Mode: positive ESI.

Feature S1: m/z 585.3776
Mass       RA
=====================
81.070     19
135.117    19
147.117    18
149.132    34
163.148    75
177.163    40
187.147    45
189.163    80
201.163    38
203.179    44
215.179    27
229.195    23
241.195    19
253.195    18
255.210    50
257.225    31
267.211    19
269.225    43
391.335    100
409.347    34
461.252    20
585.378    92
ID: The ion is C35H53O7+. Confidence 0.99. Elutes at 6.0 min.

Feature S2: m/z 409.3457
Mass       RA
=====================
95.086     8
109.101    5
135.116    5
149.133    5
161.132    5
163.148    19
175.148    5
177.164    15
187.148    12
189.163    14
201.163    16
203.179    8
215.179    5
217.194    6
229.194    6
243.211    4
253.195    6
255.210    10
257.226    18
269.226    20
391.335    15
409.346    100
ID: Main product ions: 269.226 C20H29+, 163.148 C12H19+. The ion is C29H45O+. Confidence 1.00. Possibly an in-source product of S1. Elutes at 6.0 min.

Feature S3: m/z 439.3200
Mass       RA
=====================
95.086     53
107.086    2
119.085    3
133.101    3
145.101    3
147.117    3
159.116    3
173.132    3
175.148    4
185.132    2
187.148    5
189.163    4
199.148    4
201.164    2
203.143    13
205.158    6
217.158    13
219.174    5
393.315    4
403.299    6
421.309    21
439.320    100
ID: The ion is C29H43O3+. Likely class: Prenol lipids. Possibly formed in the source. Confidence 0.99. Elutes at 6.0 min.

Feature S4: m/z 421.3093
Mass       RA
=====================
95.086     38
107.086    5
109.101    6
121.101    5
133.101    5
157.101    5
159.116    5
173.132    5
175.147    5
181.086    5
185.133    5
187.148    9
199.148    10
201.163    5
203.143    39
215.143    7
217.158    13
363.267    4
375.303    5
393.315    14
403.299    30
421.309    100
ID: The ion is C29H41O2+. Possibly formed in the source. Confidence 0.99. Elutes at 6.0 min.

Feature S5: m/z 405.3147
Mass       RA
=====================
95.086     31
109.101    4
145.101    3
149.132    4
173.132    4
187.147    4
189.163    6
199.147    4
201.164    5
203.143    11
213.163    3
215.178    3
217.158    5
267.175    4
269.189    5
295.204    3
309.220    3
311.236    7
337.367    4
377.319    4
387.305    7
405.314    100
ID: Fragments: 387.305 C29H39+, 311.236 C22H31O+, 203.143 C14H19O+, 95.086 C7H11+. The ion is C29H41O+. Confidence 0.99. Elutes at 6.1 min.

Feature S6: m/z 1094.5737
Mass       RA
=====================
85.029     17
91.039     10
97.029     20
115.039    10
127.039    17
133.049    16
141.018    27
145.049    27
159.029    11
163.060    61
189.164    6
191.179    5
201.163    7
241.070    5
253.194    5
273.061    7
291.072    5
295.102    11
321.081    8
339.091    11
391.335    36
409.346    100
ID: C52H88NO23+; most likely C52H84O23 as [M+NH4]+. No structure assigned. Likely class: Prenol lipids. Confidence 0.98. Elutes at 6.1 min.

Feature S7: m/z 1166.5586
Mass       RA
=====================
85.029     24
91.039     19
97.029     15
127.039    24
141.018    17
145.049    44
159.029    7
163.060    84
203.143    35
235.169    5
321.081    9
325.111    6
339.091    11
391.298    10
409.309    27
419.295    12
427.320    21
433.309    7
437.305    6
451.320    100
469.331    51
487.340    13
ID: Fragments: 469.331 C30H45O4+, 451.320 C30H43O3+, 163.060 C6H11O5+. C54H88NO26+; most likely C54H84O26 as [M+NH4]+. No structure assigned. Likely class: Prenol lipids. Confidence 0.98. Elutes at 6.1 min.

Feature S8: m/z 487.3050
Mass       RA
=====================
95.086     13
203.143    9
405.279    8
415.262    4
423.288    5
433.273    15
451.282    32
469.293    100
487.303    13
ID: The ion is C29H43O6+. Confidence 0.93. Elutes at 6.1 min.

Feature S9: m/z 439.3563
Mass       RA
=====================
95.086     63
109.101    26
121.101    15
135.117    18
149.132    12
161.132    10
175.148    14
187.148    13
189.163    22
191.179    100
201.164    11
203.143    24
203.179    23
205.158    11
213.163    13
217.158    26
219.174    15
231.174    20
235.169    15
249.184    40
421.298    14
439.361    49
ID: The ion is C30H47O2+. Confidence 1.00. Elutes at 6.2 min.

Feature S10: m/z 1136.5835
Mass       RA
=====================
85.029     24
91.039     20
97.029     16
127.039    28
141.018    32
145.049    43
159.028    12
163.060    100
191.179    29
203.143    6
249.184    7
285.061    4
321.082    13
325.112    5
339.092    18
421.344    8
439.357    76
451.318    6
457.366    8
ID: [M+NH4]+ of C54H86O24; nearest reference CC1(C)CCC2(C(=O)OC3OC(CO)C(O)C(O)C3O)CCC3(C)C(=CCC4C5(C)CCC(OC6OC(C(=O)O)C(OC7OC(CO)C(O)C(O)C7O)C(OC7OC(CO)C(O)C(O)C7O)C6O)C(C)(C)C5CCC43C)C2C1, or a close isomer. Class: Lipids and lipid-like molecules / Prenol lipids. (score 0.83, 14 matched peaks). Elutes at 6.2 min.

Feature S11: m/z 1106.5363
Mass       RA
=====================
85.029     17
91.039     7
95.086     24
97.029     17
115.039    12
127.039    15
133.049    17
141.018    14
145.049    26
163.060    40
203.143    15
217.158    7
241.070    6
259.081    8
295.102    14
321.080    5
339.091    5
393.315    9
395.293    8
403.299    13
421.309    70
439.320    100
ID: C52H84NO24+; most likely C52H80O24 as [M+NH4]+. No structure assigned. Confidence 0.99. Elutes at 6.2 min.

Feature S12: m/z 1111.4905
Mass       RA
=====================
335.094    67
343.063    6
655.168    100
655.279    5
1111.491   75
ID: C52H80NaO24+; most likely C52H80O24 as [M+Na]+. No structure assigned. Another ion of the same compound would help confirm this. Confidence 0.93. Elutes at 6.2 min.

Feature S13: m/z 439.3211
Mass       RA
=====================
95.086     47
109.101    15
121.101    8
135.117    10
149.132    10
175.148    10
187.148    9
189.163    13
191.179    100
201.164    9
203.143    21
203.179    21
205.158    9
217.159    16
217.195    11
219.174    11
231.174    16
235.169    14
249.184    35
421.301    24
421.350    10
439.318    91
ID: Not annotated. Elutes at 6.2 min.

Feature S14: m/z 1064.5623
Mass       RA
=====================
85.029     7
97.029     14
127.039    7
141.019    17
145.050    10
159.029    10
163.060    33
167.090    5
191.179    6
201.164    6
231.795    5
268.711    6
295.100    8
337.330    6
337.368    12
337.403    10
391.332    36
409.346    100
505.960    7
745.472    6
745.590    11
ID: Fragments: 409.346 C29H45O+, 163.060 C6H11O5+, 141.019 C6H5O4+. C51H86NO22+; most likely C51H82O22 as [M+NH4]+. No structure assigned. Confidence 0.96. Elutes at 6.2 min.

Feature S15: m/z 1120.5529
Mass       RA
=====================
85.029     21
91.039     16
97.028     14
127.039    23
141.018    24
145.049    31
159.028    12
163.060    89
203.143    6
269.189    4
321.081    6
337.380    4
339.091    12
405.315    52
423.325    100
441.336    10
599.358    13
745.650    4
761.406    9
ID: Main product ions: 423.325 C29H43O2+, 405.315 C29H41O+, 163.060 C6H11O5+. C53H86NO24+; most likely C53H82O24 as [M+NH4]+. No structure assigned. Likely class: Prenol lipids. Confidence 0.97. Elutes at 6.2 min.

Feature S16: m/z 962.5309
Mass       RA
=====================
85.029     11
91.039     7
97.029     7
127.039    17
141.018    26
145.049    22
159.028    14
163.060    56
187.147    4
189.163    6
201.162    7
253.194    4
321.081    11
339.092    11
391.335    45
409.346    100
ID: Main product ions: 409.346 C29H45O+, 391.335 C29H43+, 163.060 C6H11O5+, 145.049 C6H9O4+, 141.018 C6H5O4+, 127.039 C6H7O3+. C47H80NO19+; most likely C47H76O19 as [M+NH4]+. No structure assigned. Confidence 0.99. Elutes at 6.2 min.

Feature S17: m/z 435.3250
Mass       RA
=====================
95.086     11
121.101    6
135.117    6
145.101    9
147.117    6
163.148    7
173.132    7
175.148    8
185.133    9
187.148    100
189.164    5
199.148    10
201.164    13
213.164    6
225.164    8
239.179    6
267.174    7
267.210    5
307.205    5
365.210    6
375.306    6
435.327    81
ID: Main product ions: 201.164 C15H21+, 187.148 C14H19+, 95.086 C7H11+. The ion is C30H43O2+. Confidence 1.00. Elutes at 6.2 min.

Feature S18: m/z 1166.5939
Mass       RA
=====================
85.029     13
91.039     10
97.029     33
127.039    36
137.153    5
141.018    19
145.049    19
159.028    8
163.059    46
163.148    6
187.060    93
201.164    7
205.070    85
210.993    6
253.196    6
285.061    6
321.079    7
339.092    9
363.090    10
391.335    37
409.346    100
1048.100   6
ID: Main product ions: 409.346 C29H45O+, 205.070 C8H13O6+, 187.060 C8H11O5+. C55H92NO25+; most likely C55H88O25 as [M+NH4]+. No structure assigned. Likely class: Prenol lipids. Confidence 0.97. Elutes at 6.2 min.

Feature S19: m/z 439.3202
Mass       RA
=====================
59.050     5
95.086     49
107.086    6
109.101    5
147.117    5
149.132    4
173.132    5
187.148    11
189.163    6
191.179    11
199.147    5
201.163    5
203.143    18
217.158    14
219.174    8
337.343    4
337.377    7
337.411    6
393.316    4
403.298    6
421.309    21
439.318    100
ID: Not annotated. Elutes at 6.2 min.

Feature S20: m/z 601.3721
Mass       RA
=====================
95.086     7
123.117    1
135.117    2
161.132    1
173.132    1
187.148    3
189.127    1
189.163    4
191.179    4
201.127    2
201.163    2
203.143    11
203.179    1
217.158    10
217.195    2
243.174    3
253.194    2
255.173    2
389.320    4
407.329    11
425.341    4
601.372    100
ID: The ion is C35H53O8+. Confidence 0.97. Elutes at 6.3 min.

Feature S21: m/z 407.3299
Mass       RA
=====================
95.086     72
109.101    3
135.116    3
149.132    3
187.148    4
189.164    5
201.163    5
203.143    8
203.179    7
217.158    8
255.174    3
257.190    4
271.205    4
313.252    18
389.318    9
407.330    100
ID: The ion is C29H43O+. Confidence 0.99. Elutes at 6.3 min.

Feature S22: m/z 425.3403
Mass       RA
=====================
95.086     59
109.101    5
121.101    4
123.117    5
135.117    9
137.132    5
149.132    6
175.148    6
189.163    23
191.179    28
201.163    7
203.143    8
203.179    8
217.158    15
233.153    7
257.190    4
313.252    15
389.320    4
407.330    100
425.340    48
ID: Fragments: 407.330 C29H43O+, 191.179 C14H23+, 95.086 C7H11+. The ion is C29H45O2+. Confidence 1.00. Elutes at 6.3 min.

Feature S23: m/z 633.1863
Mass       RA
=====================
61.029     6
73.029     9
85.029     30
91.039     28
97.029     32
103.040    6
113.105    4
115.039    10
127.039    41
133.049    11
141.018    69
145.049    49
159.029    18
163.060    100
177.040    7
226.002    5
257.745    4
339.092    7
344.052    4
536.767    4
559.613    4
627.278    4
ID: Assigned ions: 163.060 C6H11O5+, 141.018 C6H5O4+. The ion is C23H37O20+. Likely class: Organooxygen compounds. Confidence 0.98. Elutes at 6.3 min.

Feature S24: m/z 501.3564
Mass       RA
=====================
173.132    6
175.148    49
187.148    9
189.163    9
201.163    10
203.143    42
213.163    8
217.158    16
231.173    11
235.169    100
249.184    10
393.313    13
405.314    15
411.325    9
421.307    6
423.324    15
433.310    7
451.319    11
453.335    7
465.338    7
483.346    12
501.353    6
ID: The ion is C31H49O5+. Confidence 0.99. Elutes at 6.3 min.

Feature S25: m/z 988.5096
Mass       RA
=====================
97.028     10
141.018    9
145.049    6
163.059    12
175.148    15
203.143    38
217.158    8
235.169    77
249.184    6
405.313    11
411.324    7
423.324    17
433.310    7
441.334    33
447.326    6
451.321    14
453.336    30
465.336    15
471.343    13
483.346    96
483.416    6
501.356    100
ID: C48H78NO20+; most likely C48H74O20 as [M+NH4]+. No structure assigned. Confidence 0.91. Elutes at 6.3 min.

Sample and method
Source: Camellia japonica
MS platform: Orbitrap Fusion
Study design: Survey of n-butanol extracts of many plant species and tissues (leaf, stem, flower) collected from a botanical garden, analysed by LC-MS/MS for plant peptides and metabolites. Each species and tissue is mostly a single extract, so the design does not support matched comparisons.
Material: stem
Setting: botanical garden, adult live plants
Title: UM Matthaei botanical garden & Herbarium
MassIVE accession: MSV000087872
